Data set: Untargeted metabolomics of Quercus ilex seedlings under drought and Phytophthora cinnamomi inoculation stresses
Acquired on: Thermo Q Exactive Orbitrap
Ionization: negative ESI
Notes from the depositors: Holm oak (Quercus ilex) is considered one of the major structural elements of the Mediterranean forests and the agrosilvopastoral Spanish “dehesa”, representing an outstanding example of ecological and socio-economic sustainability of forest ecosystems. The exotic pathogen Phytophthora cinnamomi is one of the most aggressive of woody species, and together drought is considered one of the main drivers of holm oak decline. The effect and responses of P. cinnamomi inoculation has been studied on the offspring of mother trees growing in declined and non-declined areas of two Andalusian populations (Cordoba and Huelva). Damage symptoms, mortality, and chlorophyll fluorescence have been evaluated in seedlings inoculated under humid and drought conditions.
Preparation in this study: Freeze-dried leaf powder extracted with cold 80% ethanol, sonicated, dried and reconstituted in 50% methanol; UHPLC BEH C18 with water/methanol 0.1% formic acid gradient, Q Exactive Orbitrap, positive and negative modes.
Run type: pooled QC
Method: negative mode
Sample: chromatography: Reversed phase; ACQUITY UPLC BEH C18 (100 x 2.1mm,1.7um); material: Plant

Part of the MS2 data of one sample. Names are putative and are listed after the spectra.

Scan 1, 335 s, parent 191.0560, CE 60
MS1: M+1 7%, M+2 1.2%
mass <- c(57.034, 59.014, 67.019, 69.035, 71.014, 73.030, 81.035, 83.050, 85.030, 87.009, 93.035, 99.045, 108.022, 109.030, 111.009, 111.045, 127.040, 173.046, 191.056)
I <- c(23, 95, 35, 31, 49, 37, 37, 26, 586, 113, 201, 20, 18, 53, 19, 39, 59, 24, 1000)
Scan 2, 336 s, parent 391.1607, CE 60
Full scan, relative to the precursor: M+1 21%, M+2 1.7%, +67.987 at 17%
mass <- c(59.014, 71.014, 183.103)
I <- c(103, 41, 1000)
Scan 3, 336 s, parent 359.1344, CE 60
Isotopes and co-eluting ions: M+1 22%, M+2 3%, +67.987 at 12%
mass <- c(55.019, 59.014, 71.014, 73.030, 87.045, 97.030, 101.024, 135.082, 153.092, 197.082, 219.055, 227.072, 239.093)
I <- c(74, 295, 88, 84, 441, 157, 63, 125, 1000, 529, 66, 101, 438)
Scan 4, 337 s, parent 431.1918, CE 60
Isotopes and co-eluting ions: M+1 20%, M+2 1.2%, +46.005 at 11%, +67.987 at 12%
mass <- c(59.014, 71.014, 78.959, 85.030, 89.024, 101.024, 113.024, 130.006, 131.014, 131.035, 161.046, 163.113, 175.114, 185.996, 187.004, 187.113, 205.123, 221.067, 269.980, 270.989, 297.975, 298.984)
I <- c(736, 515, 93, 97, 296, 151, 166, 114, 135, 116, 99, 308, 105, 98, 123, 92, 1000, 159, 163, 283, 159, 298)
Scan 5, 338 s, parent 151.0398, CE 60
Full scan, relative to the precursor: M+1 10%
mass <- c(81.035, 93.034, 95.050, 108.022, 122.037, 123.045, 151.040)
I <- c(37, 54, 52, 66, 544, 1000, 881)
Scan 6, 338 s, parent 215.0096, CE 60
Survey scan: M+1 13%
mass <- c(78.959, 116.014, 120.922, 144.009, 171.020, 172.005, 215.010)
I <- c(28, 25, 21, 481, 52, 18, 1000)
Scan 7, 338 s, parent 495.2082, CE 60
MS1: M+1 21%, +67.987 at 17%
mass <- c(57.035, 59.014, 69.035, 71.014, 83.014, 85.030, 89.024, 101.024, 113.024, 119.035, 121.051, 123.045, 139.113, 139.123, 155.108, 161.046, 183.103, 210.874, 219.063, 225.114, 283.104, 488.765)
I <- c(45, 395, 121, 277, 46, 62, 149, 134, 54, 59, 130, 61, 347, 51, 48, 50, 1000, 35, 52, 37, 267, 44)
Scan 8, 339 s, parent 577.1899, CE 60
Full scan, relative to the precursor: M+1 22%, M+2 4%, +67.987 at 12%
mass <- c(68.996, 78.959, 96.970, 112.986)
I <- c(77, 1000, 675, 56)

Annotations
1 (191.0560): Putatively Quinic acid (C7H12O6, [M-H]-): O=C(O)C1(O)CC(O)C(O)C(O)C1. Compound class: Organooxygen compounds.
Fragment ions: 57.034 C3H5O-; 59.014 C2H3O2- acetate or sugar cross-ring ion; 67.019 C4H3O-; 69.035 C4H5O-; 71.014 C3H3O2-; 73.030 C3H5O2-; 81.035 C5H5O-; 83.050 C5H7O-; 85.030 C4H5O2-; 87.009 C3H3O3-; 93.035 C6H5O-; 99.045 C5H7O2-; 109.030 C6H5O2-; 111.045 C6H7O2-; 127.040 C6H7O3-; 173.046 C7H9O5-; 191.056 C7H11O6- precursor
2 (391.1607): Ion formula C17H27O10-; adduct and structure open.
Fragment ions: 59.014 C2H3O2-; 71.014 C3H3O2-; 183.103 C10H15O3-
3 (359.1344): Ion C16H23O9-, likely [M-H]- of C16H24O9; structure open. Confidence 0.97.
Fragment ions: 55.019 C3H3O-; 59.014 C2H3O2-; 71.014 C3H3O2-; 73.030 C3H5O2-; 87.045 C4H7O2-; 97.030 C5H5O2-; 101.024 C4H5O3-; 135.082 C9H11O-; 153.092 C9H13O2-; 197.082 C10H13O4-; 227.072 C14H11O3-; 239.093 C12H15O5-
4 (431.1918): Ion C20H31O10-, likely [M+HCOO]- of C19H30O8; structure open.
Fragment ions: 59.014 C2H3O2-; 71.014 C3H3O2-; 85.030 C4H5O2-; 89.024 C3H5O3-; 101.024 C4H5O3-; 113.024 C5H5O3-; 131.035 C5H7O4-; 161.046 C6H9O5-; 163.113 C11H15O-; 175.114 C12H15O-; 187.113 C13H15O-; 205.123 C13H17O2-; 221.067 C8H13O7-
5 (151.0398): Ion formula C8H7O3-; adduct and structure open. Possibly formed in the source. Confidence 1.00.
Fragment ions: 93.034 C6H5O-; 95.050 C6H7O-; 122.037 C7H6O2-•; 123.045 C7H7O2-; 151.040 C8H7O3- precursor
6 (215.0096): Ion C10H3N2O4-, likely [M-H]- of C10H4N2O4; structure open. Confidence 0.99.
Structure candidates for C10H4N2O4 [M-H]-, most likely first: pyrrolo[3,4-f]isoindole-1,3,5,7-tetrone, O=c1[nH]c(=O)c2cc3c(=O)[nH]c(=O)c3cc12 49%; pyrrolo[3,4-e]isoindole-1,3,6,8-tetrone, O=c1[nH]c(=O)c2c1ccc1c(=O)[nH]c(=O)c12 11%; 3,5-diiminofuro[3,4-f][2]benzofuran-1,7-dione, N=c1oc(=O)c2cc3c(=O)oc(=N)c3cc12 4%; something else 36%
7 (495.2082): Ion formula C21H35O13-; adduct and structure open. Confidence 0.99.
Fragment ions: 57.035 C3H5O-; 59.014 C2H3O2-; 69.035 C4H5O-; 71.014 C3H3O2-; 83.014 C4H3O2-; 85.030 C4H5O2-; 89.024 C3H5O3-; 101.024 C4H5O3-; 113.024 C5H5O3-; 119.035 C4H7O4-; 121.051 C4H9O4-; 123.045 C7H7O2-; 139.113 C9H15O-; 155.108 C9H15O2-; 161.046 C6H9O5-; 183.103 C10H15O3-; 283.104 C10H19O9-
8 (577.1899): Unknown.
